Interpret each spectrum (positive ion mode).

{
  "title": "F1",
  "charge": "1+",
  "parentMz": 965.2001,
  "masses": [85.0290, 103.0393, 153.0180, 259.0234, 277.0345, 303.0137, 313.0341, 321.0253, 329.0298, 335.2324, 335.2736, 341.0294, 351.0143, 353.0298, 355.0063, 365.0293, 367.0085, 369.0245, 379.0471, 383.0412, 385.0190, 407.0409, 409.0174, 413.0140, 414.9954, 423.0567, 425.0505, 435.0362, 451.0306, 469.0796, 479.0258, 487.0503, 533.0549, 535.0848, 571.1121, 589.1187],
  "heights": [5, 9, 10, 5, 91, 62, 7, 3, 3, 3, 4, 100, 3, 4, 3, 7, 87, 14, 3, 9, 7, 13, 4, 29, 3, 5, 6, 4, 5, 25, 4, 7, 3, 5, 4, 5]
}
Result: Unassigned. It comes off at 6.8 min.

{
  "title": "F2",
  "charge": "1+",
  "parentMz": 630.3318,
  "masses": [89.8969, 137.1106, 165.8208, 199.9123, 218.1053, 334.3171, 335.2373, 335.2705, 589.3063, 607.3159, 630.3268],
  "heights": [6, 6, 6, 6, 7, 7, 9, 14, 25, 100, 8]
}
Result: Not annotated. It comes off at 6.7 min.

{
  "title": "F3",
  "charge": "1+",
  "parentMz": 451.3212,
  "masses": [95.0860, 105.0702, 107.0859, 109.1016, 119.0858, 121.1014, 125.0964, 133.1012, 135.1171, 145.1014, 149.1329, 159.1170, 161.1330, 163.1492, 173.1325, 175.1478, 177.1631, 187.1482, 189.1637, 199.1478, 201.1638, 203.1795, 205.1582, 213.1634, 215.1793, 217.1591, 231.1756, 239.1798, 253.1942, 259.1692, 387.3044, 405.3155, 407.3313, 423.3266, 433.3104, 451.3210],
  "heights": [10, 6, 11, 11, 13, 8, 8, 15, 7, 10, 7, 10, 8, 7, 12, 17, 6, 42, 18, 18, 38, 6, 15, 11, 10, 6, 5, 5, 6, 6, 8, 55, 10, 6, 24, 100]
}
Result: Ion formula C30H43O3+; adduct and structure open. (p = 1.00). It comes off at 6.7 min.
Peak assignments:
451.3210 = precursor
433.3104 = C30H41O2+
423.3266 = C29H43O2+
407.3313 = C29H43O+
405.3155 = C29H41O+
387.3044 = C29H39+
259.1692 = C17H23O2+
253.1942 = C19H25+
239.1798 = C18H23+
231.1756 = C16H23O+
217.1591 = C15H21O+
215.1793 = C16H23+
213.1634 = C16H21+
205.1582 = C14H21O+
203.1795 = C15H23+
201.1638 = C15H21+
199.1478 = C15H19+
189.1637 = C14H21+
187.1482 = C14H19+
177.1631 = C13H21+
175.1478 = C13H19+
173.1325 = C13H17+
163.1492 = C12H19+
161.1330 = C12H17+
159.1170 = C12H15+
149.1329 = C11H17+
145.1014 = C11H13+
135.1171 = C10H15+
133.1012 = C10H13+
125.0964 = C8H13O+
121.1014 = C9H13+
119.0858 = C9H11+
109.1016 = C8H13+
107.0859 = C8H11+
105.0702 = C8H9+
95.0860 = C7H11+

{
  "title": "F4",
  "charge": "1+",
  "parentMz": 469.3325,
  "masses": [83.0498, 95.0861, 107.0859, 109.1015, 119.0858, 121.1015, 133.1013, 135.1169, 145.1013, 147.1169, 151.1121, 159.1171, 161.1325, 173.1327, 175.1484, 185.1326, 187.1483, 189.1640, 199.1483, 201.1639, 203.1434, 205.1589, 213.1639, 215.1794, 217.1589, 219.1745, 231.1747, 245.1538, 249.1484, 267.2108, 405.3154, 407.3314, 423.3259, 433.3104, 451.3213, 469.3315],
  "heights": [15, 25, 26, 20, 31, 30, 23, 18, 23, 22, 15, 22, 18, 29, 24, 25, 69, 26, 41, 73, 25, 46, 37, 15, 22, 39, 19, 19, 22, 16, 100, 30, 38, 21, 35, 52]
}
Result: Level 3: related to the [M+H]+ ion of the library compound, C=C(C)C1CCC2(C(=O)O)CCC3(C)C(CCC4C5(C)CCC(=O)C(C)(C)C5C(O)CC43C)C12, with -H2 (-2.0157 Da). Formula C30H44O4, [M+H]+. The link is tentative. It comes off at 6.6 min.
Peak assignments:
469.3315 = precursor
451.3213 = C30H43O3+
433.3104 = C30H41O2+
407.3314 = C29H43O+
405.3154 = C29H41O+
231.1747 = C16H23O+
219.1745 = C15H23O+
217.1589 = C15H21O+
215.1794 = C16H23+
213.1639 = C16H21+
205.1589 = C14H21O+
203.1434 = C14H19O+
201.1639 = C15H21+
199.1483 = C15H19+
189.1640 = C14H21+
187.1483 = C14H19+
185.1326 = C14H17+
175.1484 = C13H19+
173.1327 = C13H17+
161.1325 = C12H17+
159.1171 = C12H15+
147.1169 = C11H15+
145.1013 = C11H13+
135.1169 = C10H15+
133.1013 = C10H13+
121.1015 = C9H13+
119.0858 = C9H11+
109.1015 = C8H13+
107.0859 = C8H11+
95.0861 = C7H11+

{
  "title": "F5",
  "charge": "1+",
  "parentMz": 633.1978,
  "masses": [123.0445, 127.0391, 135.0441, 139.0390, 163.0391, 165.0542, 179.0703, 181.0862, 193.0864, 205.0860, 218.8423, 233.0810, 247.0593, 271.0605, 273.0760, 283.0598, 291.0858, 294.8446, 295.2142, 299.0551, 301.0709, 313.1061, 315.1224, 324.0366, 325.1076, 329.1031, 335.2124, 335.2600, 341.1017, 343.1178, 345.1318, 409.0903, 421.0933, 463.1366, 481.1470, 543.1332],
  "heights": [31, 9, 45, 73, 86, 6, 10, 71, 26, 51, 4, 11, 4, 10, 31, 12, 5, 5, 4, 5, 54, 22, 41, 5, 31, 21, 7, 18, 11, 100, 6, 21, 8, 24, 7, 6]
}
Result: C34H33O12+; most likely C34H32O12 as [M+H]+. No structure assigned. (p = 0.93). It comes off at 6.5 min.
Peak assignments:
421.0933 = C23H17O8+
409.0903 = C22H17O8+
345.1318 = C19H21O6+
343.1178 = C19H19O6+
341.1017 = C19H17O6+
329.1031 = C18H17O6+
325.1076 = C19H17O5+
315.1224 = C18H19O5+
313.1061 = C18H17O5+
301.0709 = C16H13O6+
299.0551 = C16H11O6+
291.0858 = C15H15O6+
283.0598 = C16H11O5+
273.0760 = C15H13O5+
271.0605 = C15H11O5+
247.0593 = C13H11O5+
233.0810 = C13H13O4+
205.0860 = C12H13O3+
193.0864 = C11H13O3+
181.0862 = C10H13O3+
179.0703 = C10H11O3+
165.0542 = C9H9O3+
163.0391 = C9H7O3+
139.0390 = C7H7O3+
135.0441 = C8H7O2+
127.0391 = C6H7O3+
123.0445 = C7H7O2+

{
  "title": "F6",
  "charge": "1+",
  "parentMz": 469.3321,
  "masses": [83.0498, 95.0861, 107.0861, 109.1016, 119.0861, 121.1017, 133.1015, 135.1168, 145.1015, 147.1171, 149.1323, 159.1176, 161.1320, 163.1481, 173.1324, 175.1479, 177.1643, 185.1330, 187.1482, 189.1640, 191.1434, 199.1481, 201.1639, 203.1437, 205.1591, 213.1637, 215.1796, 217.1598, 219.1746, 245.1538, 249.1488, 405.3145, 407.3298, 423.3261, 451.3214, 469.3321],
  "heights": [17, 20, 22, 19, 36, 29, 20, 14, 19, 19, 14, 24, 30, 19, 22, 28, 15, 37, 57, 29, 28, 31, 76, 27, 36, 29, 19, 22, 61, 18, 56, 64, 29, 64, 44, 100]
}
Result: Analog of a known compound (C=C(C)C1CCC2(C(=O)O)CCC3(C)C(CCC4C5(C)CCC(=O)C(C)(C)C5C(O)CC43C)C12); mass difference -2.0157, -H2. Ion C30H45O4+, neutral C30H44O4. Treat the relationship as a lead only. It comes off at 6.7 min.
Peak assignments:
469.3321 = precursor
451.3214 = C30H43O3+
407.3298 = C29H43O+
405.3145 = C29H41O+
219.1746 = C15H23O+
217.1598 = C15H21O+
215.1796 = C16H23+
213.1637 = C16H21+
205.1591 = C14H21O+
203.1437 = C14H19O+
201.1639 = C15H21+
199.1481 = C15H19+
191.1434 = C13H19O+
189.1640 = C14H21+
187.1482 = C14H19+
185.1330 = C14H17+
177.1643 = C13H21+
175.1479 = C13H19+
173.1324 = C13H17+
163.1481 = C12H19+
161.1320 = C12H17+
159.1176 = C12H15+
149.1323 = C11H17+
147.1171 = C11H15+
145.1015 = C11H13+
135.1168 = C10H15+
133.1015 = C10H13+
121.1017 = C9H13+
119.0861 = C9H11+
109.1016 = C8H13+
107.0861 = C8H11+
95.0861 = C7H11+

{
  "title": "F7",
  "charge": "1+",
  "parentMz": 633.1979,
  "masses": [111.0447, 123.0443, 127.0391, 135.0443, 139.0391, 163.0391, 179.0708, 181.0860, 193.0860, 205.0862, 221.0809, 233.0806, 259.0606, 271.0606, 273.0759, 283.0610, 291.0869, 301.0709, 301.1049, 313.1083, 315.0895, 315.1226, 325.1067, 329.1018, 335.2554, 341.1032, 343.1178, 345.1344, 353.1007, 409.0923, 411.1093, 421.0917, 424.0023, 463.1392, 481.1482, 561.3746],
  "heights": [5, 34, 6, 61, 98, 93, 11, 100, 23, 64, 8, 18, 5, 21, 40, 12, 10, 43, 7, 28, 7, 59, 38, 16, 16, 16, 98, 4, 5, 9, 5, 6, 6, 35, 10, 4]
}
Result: C34H33O12+; most likely C34H32O12 as [M+H]+. No structure assigned. (p = 0.94). It comes off at 6.5 min.
Peak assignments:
481.1482 = C26H25O9+
463.1392 = C26H23O8+
421.0917 = C23H17O8+
411.1093 = C22H19O8+
409.0923 = C22H17O8+
353.1007 = C20H17O6+
345.1344 = C19H21O6+
343.1178 = C19H19O6+
341.1032 = C19H17O6+
329.1018 = C18H17O6+
325.1067 = C19H17O5+
315.1226 = C18H19O5+
313.1083 = C18H17O5+
301.0709 = C16H13O6+
291.0869 = C15H15O6+
283.0610 = C16H11O5+
273.0759 = C15H13O5+
271.0606 = C15H11O5+
259.0606 = C14H11O5+
233.0806 = C13H13O4+
221.0809 = C12H13O4+
205.0862 = C12H13O3+
193.0860 = C11H13O3+
181.0860 = C10H13O3+
179.0708 = C10H11O3+
163.0391 = C9H7O3+
139.0391 = C7H7O3+
135.0443 = C8H7O2+
127.0391 = C6H7O3+
123.0443 = C7H7O2+
111.0447 = C6H7O2+

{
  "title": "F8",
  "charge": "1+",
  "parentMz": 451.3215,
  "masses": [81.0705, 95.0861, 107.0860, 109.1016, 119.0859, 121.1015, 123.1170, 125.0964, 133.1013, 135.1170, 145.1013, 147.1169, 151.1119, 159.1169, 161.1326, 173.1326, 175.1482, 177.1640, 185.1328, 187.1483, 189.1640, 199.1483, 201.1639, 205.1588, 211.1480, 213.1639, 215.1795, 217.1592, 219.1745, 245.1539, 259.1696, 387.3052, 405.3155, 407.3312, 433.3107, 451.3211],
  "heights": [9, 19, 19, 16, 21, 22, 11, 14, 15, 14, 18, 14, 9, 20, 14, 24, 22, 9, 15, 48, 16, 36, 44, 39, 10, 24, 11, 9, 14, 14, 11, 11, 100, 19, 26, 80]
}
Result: Ion formula C30H43O3+; adduct and structure open. (p = 1.00). It comes off at 6.7 min.
Peak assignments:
451.3211 = precursor
433.3107 = C30H41O2+
407.3312 = C29H43O+
405.3155 = C29H41O+
387.3052 = C29H39+
259.1696 = C17H23O2+
245.1539 = C16H21O2+
219.1745 = C15H23O+
217.1592 = C15H21O+
215.1795 = C16H23+
213.1639 = C16H21+
211.1480 = C16H19+
205.1588 = C14H21O+
201.1639 = C15H21+
199.1483 = C15H19+
189.1640 = C14H21+
187.1483 = C14H19+
185.1328 = C14H17+
177.1640 = C13H21+
175.1482 = C13H19+
173.1326 = C13H17+
161.1326 = C12H17+
159.1169 = C12H15+
151.1119 = C10H15O+
147.1169 = C11H15+
145.1013 = C11H13+
135.1170 = C10H15+
133.1013 = C10H13+
125.0964 = C8H13O+
123.1170 = C9H15+
121.1015 = C9H13+
119.0859 = C9H11+
109.1016 = C8H13+
107.0860 = C8H11+
95.0861 = C7H11+
81.0705 = C6H9+

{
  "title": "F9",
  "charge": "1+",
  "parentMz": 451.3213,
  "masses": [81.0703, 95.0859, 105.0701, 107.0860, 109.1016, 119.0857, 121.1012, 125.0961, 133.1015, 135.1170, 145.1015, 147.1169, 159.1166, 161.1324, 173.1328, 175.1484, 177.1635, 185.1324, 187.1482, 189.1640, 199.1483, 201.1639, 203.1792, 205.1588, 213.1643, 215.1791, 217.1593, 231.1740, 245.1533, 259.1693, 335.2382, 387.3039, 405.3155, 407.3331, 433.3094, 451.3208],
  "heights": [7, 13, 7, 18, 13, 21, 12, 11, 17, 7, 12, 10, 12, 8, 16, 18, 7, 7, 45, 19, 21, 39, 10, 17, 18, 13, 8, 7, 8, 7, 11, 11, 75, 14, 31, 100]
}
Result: Ion formula C30H43O3+; adduct and structure open. (p = 1.00). It comes off at 6.7 min.
Peak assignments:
451.3208 = precursor
433.3094 = C30H41O2+
407.3331 = C29H43O+
405.3155 = C29H41O+
387.3039 = C29H39+
335.2382 = C24H31O+
259.1693 = C17H23O2+
245.1533 = C16H21O2+
231.1740 = C16H23O+
217.1593 = C15H21O+
215.1791 = C16H23+
213.1643 = C16H21+
205.1588 = C14H21O+
203.1792 = C15H23+
201.1639 = C15H21+
199.1483 = C15H19+
189.1640 = C14H21+
187.1482 = C14H19+
185.1324 = C14H17+
177.1635 = C13H21+
175.1484 = C13H19+
173.1328 = C13H17+
161.1324 = C12H17+
159.1166 = C12H15+
147.1169 = C11H15+
145.1015 = C11H13+
135.1170 = C10H15+
133.1015 = C10H13+
125.0961 = C8H13O+
121.1012 = C9H13+
119.0857 = C9H11+
109.1016 = C8H13+
107.0860 = C8H11+
105.0701 = C8H9+
95.0859 = C7H11+
81.0703 = C6H9+

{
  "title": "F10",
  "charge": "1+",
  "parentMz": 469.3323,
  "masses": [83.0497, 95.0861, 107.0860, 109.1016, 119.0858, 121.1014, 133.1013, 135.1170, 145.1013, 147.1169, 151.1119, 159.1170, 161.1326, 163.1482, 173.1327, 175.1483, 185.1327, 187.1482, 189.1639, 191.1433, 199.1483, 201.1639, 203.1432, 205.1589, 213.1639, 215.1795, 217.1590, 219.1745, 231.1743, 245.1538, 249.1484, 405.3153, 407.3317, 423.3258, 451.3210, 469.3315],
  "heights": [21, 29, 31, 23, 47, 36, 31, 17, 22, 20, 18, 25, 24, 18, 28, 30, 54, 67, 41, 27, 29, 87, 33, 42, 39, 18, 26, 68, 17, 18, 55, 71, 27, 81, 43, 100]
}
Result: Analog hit: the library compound | C=C(C)C1CCC2(C(=O)O)CCC3(C)C(CCC4C5(C)CCC(=O)C(C)(C)C5C(O)CC43C)C12 | [M+H]+ | delta -2.0157 | -H2. That gives C30H44O4 ([M+H]+). The link is tentative. It comes off at 6.7 min.
Peak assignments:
469.3315 = precursor
451.3210 = C30H43O3+
407.3317 = C29H43O+
405.3153 = C29H41O+
231.1743 = C16H23O+
219.1745 = C15H23O+
217.1590 = C15H21O+
215.1795 = C16H23+
213.1639 = C16H21+
205.1589 = C14H21O+
203.1432 = C14H19O+
201.1639 = C15H21+
199.1483 = C15H19+
191.1433 = C13H19O+
189.1639 = C14H21+
187.1482 = C14H19+
185.1327 = C14H17+
175.1483 = C13H19+
173.1327 = C13H17+
163.1482 = C12H19+
161.1326 = C12H17+
159.1170 = C12H15+
147.1169 = C11H15+
145.1013 = C11H13+
135.1170 = C10H15+
133.1013 = C10H13+
121.1014 = C9H13+
119.0858 = C9H11+
109.1016 = C8H13+
107.0860 = C8H11+
95.0861 = C7H11+

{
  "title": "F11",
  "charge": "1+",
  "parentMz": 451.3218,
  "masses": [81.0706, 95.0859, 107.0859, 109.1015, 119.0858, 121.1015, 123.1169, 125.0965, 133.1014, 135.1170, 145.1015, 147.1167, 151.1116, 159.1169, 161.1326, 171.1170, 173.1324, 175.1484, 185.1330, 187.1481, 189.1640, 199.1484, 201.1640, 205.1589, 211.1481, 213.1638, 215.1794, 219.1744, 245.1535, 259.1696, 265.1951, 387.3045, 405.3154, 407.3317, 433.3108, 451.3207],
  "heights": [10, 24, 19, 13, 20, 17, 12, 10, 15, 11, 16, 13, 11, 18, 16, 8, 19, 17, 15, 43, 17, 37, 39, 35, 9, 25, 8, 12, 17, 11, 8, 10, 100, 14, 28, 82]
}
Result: Ion formula C30H43O3+; adduct and structure open. (p = 1.00). It comes off at 6.6 min.
Peak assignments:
451.3207 = precursor
433.3108 = C30H41O2+
407.3317 = C29H43O+
405.3154 = C29H41O+
387.3045 = C29H39+
265.1951 = C20H25+
259.1696 = C17H23O2+
245.1535 = C16H21O2+
219.1744 = C15H23O+
215.1794 = C16H23+
213.1638 = C16H21+
211.1481 = C16H19+
205.1589 = C14H21O+
201.1640 = C15H21+
199.1484 = C15H19+
189.1640 = C14H21+
187.1481 = C14H19+
185.1330 = C14H17+
175.1484 = C13H19+
173.1324 = C13H17+
171.1170 = C13H15+
161.1326 = C12H17+
159.1169 = C12H15+
151.1116 = C10H15O+
147.1167 = C11H15+
145.1015 = C11H13+
135.1170 = C10H15+
133.1014 = C10H13+
125.0965 = C8H13O+
123.1169 = C9H15+
121.1015 = C9H13+
119.0858 = C9H11+
109.1015 = C8H13+
107.0859 = C8H11+
95.0859 = C7H11+
81.0706 = C6H9+

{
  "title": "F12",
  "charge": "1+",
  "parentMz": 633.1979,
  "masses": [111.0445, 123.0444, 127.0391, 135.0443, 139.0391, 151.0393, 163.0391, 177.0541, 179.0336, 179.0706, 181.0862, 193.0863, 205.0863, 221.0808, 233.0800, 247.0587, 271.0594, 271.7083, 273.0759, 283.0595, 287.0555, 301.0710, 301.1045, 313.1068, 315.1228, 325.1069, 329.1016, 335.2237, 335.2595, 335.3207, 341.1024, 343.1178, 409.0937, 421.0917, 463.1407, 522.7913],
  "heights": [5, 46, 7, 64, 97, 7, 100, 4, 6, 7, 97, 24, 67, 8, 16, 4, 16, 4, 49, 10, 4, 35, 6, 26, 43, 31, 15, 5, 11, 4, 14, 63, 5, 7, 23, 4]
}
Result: C34H33O12+; most likely C34H32O12 as [M+H]+. No structure assigned. (p = 0.95). It comes off at 6.5 min.
Peak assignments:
463.1407 = C26H23O8+
421.0917 = C23H17O8+
409.0937 = C22H17O8+
343.1178 = C19H19O6+
341.1024 = C19H17O6+
329.1016 = C18H17O6+
325.1069 = C19H17O5+
315.1228 = C18H19O5+
313.1068 = C18H17O5+
301.0710 = C16H13O6+
287.0555 = C15H11O6+
283.0595 = C16H11O5+
273.0759 = C15H13O5+
271.0594 = C15H11O5+
233.0800 = C13H13O4+
221.0808 = C12H13O4+
205.0863 = C12H13O3+
193.0863 = C11H13O3+
181.0862 = C10H13O3+
179.0706 = C10H11O3+
179.0336 = C9H7O4+
163.0391 = C9H7O3+
151.0393 = C8H7O3+
139.0391 = C7H7O3+
135.0443 = C8H7O2+
127.0391 = C6H7O3+
123.0444 = C7H7O2+
111.0445 = C6H7O2+

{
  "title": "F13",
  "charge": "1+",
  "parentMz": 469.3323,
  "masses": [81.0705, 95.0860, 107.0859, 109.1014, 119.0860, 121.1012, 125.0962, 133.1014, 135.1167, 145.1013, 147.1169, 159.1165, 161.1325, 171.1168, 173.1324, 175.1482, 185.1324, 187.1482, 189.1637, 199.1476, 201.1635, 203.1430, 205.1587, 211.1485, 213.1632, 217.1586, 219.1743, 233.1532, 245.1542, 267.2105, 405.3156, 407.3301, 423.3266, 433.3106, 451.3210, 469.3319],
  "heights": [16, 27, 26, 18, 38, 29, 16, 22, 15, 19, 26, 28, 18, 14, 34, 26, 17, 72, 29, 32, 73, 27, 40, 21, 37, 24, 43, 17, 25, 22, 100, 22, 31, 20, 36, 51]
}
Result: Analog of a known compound (C=C(C)C1CCC2(C(=O)O)CCC3(C)C(CCC4C5(C)CCC(=O)C(C)(C)C5C(O)CC43C)C12); mass difference -2.0157, -H2. Likely C30H44O4, observed as [M+H]+. Likely change: two fewer hydrogens (one more ring or double bond). The link is tentative. It comes off at 6.6 min.
Peak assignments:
469.3319 = precursor
451.3210 = C30H43O3+
433.3106 = C30H41O2+
407.3301 = C29H43O+
405.3156 = C29H41O+
219.1743 = C15H23O+
217.1586 = C15H21O+
213.1632 = C16H21+
211.1485 = C16H19+
205.1587 = C14H21O+
203.1430 = C14H19O+
201.1635 = C15H21+
199.1476 = C15H19+
189.1637 = C14H21+
187.1482 = C14H19+
185.1324 = C14H17+
175.1482 = C13H19+
173.1324 = C13H17+
171.1168 = C13H15+
161.1325 = C12H17+
159.1165 = C12H15+
147.1169 = C11H15+
145.1013 = C11H13+
135.1167 = C10H15+
133.1014 = C10H13+
121.1012 = C9H13+
119.0860 = C9H11+
109.1014 = C8H13+
107.0859 = C8H11+
95.0860 = C7H11+
81.0705 = C6H9+

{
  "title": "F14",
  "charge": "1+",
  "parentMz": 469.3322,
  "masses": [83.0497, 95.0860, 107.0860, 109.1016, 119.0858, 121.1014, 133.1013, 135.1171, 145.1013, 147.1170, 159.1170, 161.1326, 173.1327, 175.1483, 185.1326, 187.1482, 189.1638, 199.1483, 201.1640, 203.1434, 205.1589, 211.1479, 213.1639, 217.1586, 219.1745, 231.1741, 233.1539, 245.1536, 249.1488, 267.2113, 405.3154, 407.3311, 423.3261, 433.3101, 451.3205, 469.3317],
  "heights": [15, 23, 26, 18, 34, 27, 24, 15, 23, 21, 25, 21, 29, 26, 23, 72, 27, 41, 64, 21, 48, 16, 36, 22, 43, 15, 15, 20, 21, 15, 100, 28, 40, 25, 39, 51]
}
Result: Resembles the [M+H]+ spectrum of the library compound (C=C(C)C1CCC2(C(=O)O)CCC3(C)C(CCC4C5(C)CCC(=O)C(C)(C)C5C(O)CC43C)C12, m/z 471.3469); the precursor differs by -H2. That gives C30H44O4 ([M+H]+). Reads as two fewer hydrogens (one more ring or double bond). The link is tentative. It comes off at 6.7 min.
Peak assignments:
469.3317 = precursor
451.3205 = C30H43O3+
433.3101 = C30H41O2+
407.3311 = C29H43O+
405.3154 = C29H41O+
231.1741 = C16H23O+
219.1745 = C15H23O+
217.1586 = C15H21O+
213.1639 = C16H21+
211.1479 = C16H19+
205.1589 = C14H21O+
203.1434 = C14H19O+
201.1640 = C15H21+
199.1483 = C15H19+
189.1638 = C14H21+
187.1482 = C14H19+
185.1326 = C14H17+
175.1483 = C13H19+
173.1327 = C13H17+
161.1326 = C12H17+
159.1170 = C12H15+
147.1170 = C11H15+
145.1013 = C11H13+
135.1171 = C10H15+
133.1013 = C10H13+
121.1014 = C9H13+
119.0858 = C9H11+
109.1016 = C8H13+
107.0860 = C8H11+
95.0860 = C7H11+

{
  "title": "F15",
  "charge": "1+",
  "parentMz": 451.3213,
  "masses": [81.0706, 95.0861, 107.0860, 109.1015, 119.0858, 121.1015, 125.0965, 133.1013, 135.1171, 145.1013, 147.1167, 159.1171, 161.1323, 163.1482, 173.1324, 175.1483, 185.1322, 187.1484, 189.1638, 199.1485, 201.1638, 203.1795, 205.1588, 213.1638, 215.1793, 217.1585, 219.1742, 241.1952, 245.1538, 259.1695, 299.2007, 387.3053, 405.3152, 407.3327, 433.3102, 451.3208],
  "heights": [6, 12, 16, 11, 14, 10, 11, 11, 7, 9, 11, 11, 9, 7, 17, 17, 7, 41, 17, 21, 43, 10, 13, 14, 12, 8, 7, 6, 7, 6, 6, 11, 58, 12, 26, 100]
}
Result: Ion formula C30H43O3+; adduct and structure open. (p = 1.00). It comes off at 6.7 min.
Peak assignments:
451.3208 = precursor
433.3102 = C30H41O2+
407.3327 = C29H43O+
405.3152 = C29H41O+
387.3053 = C29H39+
299.2007 = C20H27O2+
259.1695 = C17H23O2+
245.1538 = C16H21O2+
241.1952 = C18H25+
219.1742 = C15H23O+
217.1585 = C15H21O+
215.1793 = C16H23+
213.1638 = C16H21+
205.1588 = C14H21O+
203.1795 = C15H23+
201.1638 = C15H21+
199.1485 = C15H19+
189.1638 = C14H21+
187.1484 = C14H19+
185.1322 = C14H17+
175.1483 = C13H19+
173.1324 = C13H17+
163.1482 = C12H19+
161.1323 = C12H17+
159.1171 = C12H15+
147.1167 = C11H15+
145.1013 = C11H13+
135.1171 = C10H15+
133.1013 = C10H13+
125.0965 = C8H13O+
121.1015 = C9H13+
119.0858 = C9H11+
109.1015 = C8H13+
107.0860 = C8H11+
95.0861 = C7H11+
81.0706 = C6H9+

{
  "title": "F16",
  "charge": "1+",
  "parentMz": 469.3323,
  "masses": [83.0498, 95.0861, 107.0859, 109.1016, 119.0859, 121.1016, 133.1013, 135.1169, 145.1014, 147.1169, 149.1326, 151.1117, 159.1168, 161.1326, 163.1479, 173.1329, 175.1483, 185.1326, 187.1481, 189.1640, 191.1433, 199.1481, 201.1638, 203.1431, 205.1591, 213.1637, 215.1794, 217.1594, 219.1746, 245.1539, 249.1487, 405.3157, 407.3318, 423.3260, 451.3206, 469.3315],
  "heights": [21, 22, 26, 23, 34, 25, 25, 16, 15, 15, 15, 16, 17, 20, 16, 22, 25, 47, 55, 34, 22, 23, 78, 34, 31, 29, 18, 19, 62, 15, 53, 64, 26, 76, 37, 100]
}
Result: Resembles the [M+H]+ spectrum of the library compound (C=C(C)C1CCC2(C(=O)O)CCC3(C)C(CCC4C5(C)CCC(=O)C(C)(C)C5C(O)CC43C)C12, m/z 471.3469); the precursor differs by -H2. Ion C30H45O4+, neutral C30H44O4. Treat the relationship as a lead only. It comes off at 6.7 min.
Peak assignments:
469.3315 = precursor
451.3206 = C30H43O3+
407.3318 = C29H43O+
405.3157 = C29H41O+
219.1746 = C15H23O+
217.1594 = C15H21O+
215.1794 = C16H23+
213.1637 = C16H21+
205.1591 = C14H21O+
203.1431 = C14H19O+
201.1638 = C15H21+
199.1481 = C15H19+
191.1433 = C13H19O+
189.1640 = C14H21+
187.1481 = C14H19+
185.1326 = C14H17+
175.1483 = C13H19+
173.1329 = C13H17+
163.1479 = C12H19+
161.1326 = C12H17+
159.1168 = C12H15+
149.1326 = C11H17+
147.1169 = C11H15+
145.1014 = C11H13+
135.1169 = C10H15+
133.1013 = C10H13+
121.1016 = C9H13+
119.0859 = C9H11+
109.1016 = C8H13+
107.0859 = C8H11+
95.0861 = C7H11+

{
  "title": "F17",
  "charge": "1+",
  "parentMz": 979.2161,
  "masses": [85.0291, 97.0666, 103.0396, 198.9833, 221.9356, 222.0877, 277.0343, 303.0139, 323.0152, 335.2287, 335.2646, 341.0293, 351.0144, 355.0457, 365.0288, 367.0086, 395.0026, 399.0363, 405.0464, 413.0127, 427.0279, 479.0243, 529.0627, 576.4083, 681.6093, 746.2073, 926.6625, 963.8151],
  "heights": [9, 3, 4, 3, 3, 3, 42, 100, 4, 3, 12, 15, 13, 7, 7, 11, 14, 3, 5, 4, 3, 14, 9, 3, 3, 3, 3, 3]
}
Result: No confident match or formula. It comes off at 6.6 min.

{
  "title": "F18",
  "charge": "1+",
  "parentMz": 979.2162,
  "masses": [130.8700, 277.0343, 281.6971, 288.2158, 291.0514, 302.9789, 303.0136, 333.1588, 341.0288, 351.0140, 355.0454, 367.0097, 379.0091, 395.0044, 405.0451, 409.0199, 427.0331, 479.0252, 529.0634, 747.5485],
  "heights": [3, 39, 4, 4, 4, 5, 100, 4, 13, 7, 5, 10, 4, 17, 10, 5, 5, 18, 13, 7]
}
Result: Unknown. It comes off at 6.6 min.

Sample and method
Organism: Quercus muehlenbergii
Instrument: Orbitrap Fusion
This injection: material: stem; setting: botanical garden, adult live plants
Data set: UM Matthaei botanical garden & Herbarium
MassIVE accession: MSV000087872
